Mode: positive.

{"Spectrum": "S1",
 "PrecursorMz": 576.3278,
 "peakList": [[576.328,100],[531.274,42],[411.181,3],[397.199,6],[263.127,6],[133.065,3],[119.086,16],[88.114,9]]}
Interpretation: Unassigned. RT = 2.1 min

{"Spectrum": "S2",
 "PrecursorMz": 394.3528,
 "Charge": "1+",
 "peakList": [[394.352,52,"precursor"],[377.326,71,"C21H45O5+"],[195.123,100,"C8H19O5+"],[177.111,6],[133.086,20],[89.061,17]]}
Interpretation: C21H48NO5+; most likely C21H44O5 as [M+NH4]+. No structure assigned. RT = 2.2 min.
Chance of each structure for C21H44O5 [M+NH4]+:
2-[2-[2-(2-tridecoxyethoxy)ethoxy]ethoxy]ethanol, CCCCCCCCCCCCCOCCOCCOCCOCCO (0.26)
2-[2-[2-[2-(11-methyldodecoxy)ethoxy]ethoxy]ethoxy]ethanol, CC(C)CCCCCCCCCCOCCOCCOCCOCCO (0.03)
something else (0.71)

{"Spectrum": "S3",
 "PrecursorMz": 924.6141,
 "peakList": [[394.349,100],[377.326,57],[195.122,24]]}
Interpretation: No annotation. RT = 2.2 min

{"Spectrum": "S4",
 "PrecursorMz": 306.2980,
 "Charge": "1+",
 "peakList": [[306.299,61,"precursor"],[289.274,85,"C17H37O3+"],[276.282,6],[271.151,6],[107.071,100,"C4H11O3+"],[89.060,33]]}
Interpretation: C17H40NO3+; most likely C17H36O3 as [M+NH4]+. No structure assigned. Likely class: Organooxygen compounds. RT = 2.3 min.
Chance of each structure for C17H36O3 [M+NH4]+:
2-(2-tridecoxyethoxy)ethanol, CCCCCCCCCCCCCOCCOCCO (0.44)
2-[2-(11-methyldodecoxy)ethoxy]ethanol, CC(C)CCCCCCCCCCOCCOCCO (0.03)
something else (0.53)

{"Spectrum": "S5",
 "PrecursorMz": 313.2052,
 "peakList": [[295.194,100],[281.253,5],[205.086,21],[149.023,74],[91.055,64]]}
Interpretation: No annotation. RT = 2.3 min

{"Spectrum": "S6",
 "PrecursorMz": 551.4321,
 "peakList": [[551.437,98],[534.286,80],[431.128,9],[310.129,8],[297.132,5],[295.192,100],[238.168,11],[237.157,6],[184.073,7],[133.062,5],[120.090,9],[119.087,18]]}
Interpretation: Unassigned. RT = 2.3 min

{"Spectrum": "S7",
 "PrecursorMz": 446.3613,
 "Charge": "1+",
 "peakList": [[446.362,97,"precursor"],[429.321,8],[411.325,100,"C28H43O2+"],[405.308,12],[405.234,9],[405.154,4],[393.320,7],[383.331,72,"C27H43O+"],[365.327,11],[345.209,95],[259.165,5],[217.183,4],[191.173,5]]}
Interpretation: C28H48NO3+; most likely C28H44O3 as [M+NH4]+. No structure assigned. RT = 2.4 min.
Chance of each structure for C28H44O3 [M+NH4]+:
CC1CCC2(C(=O)O)CCC3C(=CCC4C3(C)CCC3C(C)(C)C(O)CCC34C)C2C1 (0.33)
CC1CCCC2(C(=O)O)CCC3C(=CCC4C3(C)CCC3C(C)(C)C(O)CCC34C)C12 (0.14)
C=C(C)C1CCC2(C(=O)O)CCC3C(CCC4C3CCC3C(C)(C)C(O)CCC43C)C12 (0.04)
CC1C(O)CCC2(C)C1CCC1(C)C3CCC4(C(=O)O)CCC(C)(C)CC4C3=CCC12 (0.04)
something else (0.45)

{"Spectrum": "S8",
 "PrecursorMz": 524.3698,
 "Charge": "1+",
 "peakList": [[524.371,100,"precursor"],[506.359,10,"C26H53NO6P+"],[341.304,1,"C21H41O3+"],[184.073,18,"C5H15NO4P+"],[125.000,1,"C2H6O4P+"],[104.108,3,"C5H14NO+"]]}
Interpretation: lysophosphatidylcholine; LPC 18:0; C26H54NO7P; [M+H]+. RT = 2.4 min

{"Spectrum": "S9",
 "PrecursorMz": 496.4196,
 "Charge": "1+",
 "peakList": [[496.420,100,"precursor"],[479.393,27,"C26H55O7+"],[283.175,72,"C12H27O7+"],[177.111,9],[133.085,15],[89.061,8]]}
Interpretation: C26H58NO7+; most likely C26H54O7 as [M+NH4]+. No structure assigned. RT = 2.5 min.
Chance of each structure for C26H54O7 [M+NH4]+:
3,6,9,12,15,18-Hexaoxadotriacontan-1-ol, CCCCCCCCCCCCCCOCCOCCOCCOCCOCCOCCO (0.30)
CCCCCCCCCCCCC(C)OCCOCCOCCOCCOCCOCCO (in silico) (0.07)
something else (0.63)

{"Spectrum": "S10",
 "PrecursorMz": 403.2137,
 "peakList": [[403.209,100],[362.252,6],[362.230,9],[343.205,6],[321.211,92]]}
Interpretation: No confident match or formula. RT = 2.5 min

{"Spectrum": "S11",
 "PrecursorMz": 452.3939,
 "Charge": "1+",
 "peakList": [[452.393,90,"precursor"],[435.367,48,"C24H51O6+"],[239.148,100,"C10H23O6+"],[177.110,7],[133.086,22],[89.061,13]]}
Interpretation: C24H54NO6+; most likely C24H50O6 as [M+NH4]+. No structure assigned. RT = 2.5 min.
Chance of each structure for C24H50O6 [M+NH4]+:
CCCCCCCCCCCCCCOCCOCCOCCOCCOCCO (0.43)
CCCCCCCCCCCCC(C)OCCOCCOCCOCCOCCO (in silico) (0.05)
something else (0.52)

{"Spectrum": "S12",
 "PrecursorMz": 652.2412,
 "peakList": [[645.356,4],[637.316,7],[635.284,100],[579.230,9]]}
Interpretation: Unknown. RT = 2.6 min

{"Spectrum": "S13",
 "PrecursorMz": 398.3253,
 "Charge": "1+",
 "peakList": [[398.326,48,"precursor"],[381.300,100,"C23H41O4+"],[363.288,45,"C23H39O3+"],[307.263,6,"C20H35O2+"],[289.253,96,"C20H33O+"],[271.242,59,"C20H31+"],[261.257,8,"C19H33+"],[247.242,7,"C18H31+"],[205.195,15,"C15H25+"],[191.178,5,"C14H23+"],[173.132,8,"C13H17+"],[159.117,8,"C12H15+"],[149.132,4,"C11H17+"],[149.096,5,"C10H13O+"],[145.101,9,"C11H13+"],[135.118,10,"C10H15+"],[133.102,4,"C10H13+"],[131.086,8,"C10H11+"],[121.101,10,"C9H13+"],[119.086,7,"C9H11+"],[107.086,4,"C8H11+"],[95.087,5],[93.071,5,"C7H9+"],[81.071,4]]}
Interpretation: Ion formula C23H44NO4+; adduct and structure open. RT = 2.7 min

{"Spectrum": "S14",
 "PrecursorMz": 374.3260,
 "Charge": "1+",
 "peakList": [[374.325,30,"precursor"],[357.299,96,"C21H41O4+"],[339.289,100,"C21H39O3+"],[283.262,10,"C18H35O2+"],[265.252,70,"C18H33O+"],[247.242,29,"C18H31+"],[149.131,5],[135.116,8,"C10H15+"],[121.101,8,"C9H13+"]]}
Interpretation: Lipid MG 18:1 (C21H40O4, [M+NH4]+); chains and positions are not fixed. RT = 2.9 min

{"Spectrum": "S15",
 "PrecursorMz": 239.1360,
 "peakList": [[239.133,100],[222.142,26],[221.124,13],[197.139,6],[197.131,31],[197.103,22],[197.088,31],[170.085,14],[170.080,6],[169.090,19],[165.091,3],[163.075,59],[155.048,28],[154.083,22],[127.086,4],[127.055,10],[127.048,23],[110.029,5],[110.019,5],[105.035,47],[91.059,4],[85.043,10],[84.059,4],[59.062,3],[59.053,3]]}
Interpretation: No annotation. RT = 2.9 min

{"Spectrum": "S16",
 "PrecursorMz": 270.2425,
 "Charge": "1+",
 "peakList": [[270.242,79,"precursor"],[228.195,100,"C13H26NO2+"],[211.169,30,"C13H23O2+"],[210.186,7,"C13H24NO+"],[193.159,37,"C13H21O+"],[175.149,39,"C13H19+"],[151.150,7],[147.115,6],[133.100,9],[119.086,7,"C9H11+"],[109.100,23],[97.097,5],[95.085,27,"C7H11+"],[83.092,7],[81.068,7],[69.070,7,"C5H9+"],[67.056,13],[55.060,6]]}
Interpretation: Ion formula C16H32NO2+; adduct and structure open. RT = 3.0 min

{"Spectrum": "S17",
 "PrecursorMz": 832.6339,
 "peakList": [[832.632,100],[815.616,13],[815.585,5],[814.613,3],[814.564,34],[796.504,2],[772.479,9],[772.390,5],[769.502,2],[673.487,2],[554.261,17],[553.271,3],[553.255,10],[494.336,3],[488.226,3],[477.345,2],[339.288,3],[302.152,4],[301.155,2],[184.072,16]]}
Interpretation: Unknown. RT = 3.1 min

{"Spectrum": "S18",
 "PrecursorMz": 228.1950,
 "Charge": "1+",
 "peakList": [[228.195,100,"precursor"],[211.169,22,"C13H23O2+"],[210.186,2,"C13H24NO+"],[193.159,27,"C13H21O+"],[175.148,36,"C13H19+"],[151.148,7,"C11H19+"],[151.108,2],[149.134,3],[147.116,4],[137.096,3],[135.116,2,"C10H15+"],[133.102,7,"C10H13+"],[129.094,3],[127.077,2],[123.117,3,"C9H15+"],[121.102,2],[119.086,6,"C9H11+"],[111.082,2],[109.102,14,"C8H13+"],[107.083,2],[105.070,2,"C8H9+"],[97.101,5,"C7H13+"],[97.065,1,"C6H9O+"],[95.086,26,"C7H11+"],[93.070,3,"C7H9+"],[91.055,3],[83.087,7],[81.071,13],[79.056,4],[77.040,2],[69.072,3],[67.058,12],[55.058,8]]}
Interpretation: Ion formula C13H26NO2+; adduct and structure open. RT = 3.3 min

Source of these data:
Source: Homo sapiens
Study design: Lipidomics of HuH-7_Lok liver cells with stable overexpression of NAFLD-associated genes (TM6SF2 wild type and E167K variant) or antisense knockdown, grown in delipidated serum medium and loaded with oleic acid. The design compares variant and wild-type overexpression with vector controls, and knockdown with scrambled controls.
Run details: strain: HuH-7_Lok; time: 24 hours; medium: delipidated serum DMEM; material: cells; treatment: BSA-oleic acid; dose: 200 uM; genotype: TM6SF2 wild type overexpression; method: positive mode QTOF
Title: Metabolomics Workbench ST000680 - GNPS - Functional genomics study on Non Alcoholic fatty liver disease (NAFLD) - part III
